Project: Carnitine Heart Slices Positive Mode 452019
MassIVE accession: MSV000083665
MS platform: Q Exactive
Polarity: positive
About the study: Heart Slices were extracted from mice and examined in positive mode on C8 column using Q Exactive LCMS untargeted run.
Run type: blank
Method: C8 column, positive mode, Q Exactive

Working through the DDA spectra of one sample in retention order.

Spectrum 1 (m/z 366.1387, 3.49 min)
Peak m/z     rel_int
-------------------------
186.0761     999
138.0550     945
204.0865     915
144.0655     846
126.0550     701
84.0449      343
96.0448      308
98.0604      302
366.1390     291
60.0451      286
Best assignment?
Ion formula C14H24NO10+; adduct and structure open.

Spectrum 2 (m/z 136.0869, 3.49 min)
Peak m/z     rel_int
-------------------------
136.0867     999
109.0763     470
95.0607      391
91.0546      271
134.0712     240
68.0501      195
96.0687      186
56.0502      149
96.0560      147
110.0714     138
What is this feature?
Main product ions: 109.0763 C6H9N2+, 95.0607 C5H7N2+, 68.0501 C4H6N+. Ion formula C7H10N3+; adduct and structure open.

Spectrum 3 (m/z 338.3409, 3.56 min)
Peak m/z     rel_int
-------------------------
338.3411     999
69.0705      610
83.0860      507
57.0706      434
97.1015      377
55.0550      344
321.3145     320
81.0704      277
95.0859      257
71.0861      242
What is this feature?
Assigned ions: 97.1015 C7H13+, 83.0860 C6H11+, 69.0705 C5H9+, 57.0706 C4H9+. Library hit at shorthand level: FA 22:1 amide | C22H43NO | [M+H]+.

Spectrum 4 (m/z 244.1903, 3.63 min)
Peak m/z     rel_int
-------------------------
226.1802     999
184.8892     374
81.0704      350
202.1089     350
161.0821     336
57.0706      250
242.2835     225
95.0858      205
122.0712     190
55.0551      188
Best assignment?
Assigned ions: 226.1802 C13H24NO2+, 81.0704 C6H9+. Ion formula C13H26NO3+; adduct and structure open.

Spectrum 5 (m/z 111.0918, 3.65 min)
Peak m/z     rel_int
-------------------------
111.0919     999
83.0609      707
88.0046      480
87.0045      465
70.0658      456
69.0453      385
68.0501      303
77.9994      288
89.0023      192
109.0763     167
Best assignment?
Fragment formulas: 83.0609 C4H7N2+, 70.0658 C4H8N+, 69.0453 C3H5N2+. Ion formula C6H11N2+; adduct and structure open.

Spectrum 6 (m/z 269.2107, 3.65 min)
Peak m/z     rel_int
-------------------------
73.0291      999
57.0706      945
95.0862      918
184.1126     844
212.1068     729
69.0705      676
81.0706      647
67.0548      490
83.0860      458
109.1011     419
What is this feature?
Fragments: 95.0862 C7H11+, 81.0706 C6H9+, 73.0291 C3H5O2+, 69.0705 C5H9+, 67.0548 C5H7+, 57.0706 C4H9+. Ion formula C16H29O3+; adduct and structure open.

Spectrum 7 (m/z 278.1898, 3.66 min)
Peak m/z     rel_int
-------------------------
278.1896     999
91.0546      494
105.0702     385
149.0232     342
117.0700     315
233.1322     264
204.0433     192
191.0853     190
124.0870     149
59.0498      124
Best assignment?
Peaks explained: 117.0700 C9H9+, 105.0702 C8H9+, 91.0546 C7H7+. Ion formula C20H24N+; adduct and structure open.

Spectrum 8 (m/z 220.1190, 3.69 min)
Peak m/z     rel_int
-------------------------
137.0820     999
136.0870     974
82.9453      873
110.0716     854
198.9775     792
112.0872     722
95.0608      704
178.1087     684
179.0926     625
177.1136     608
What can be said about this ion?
Ion formula C10H14N5O+; adduct and structure open. Another ion of the same compound would help confirm this.
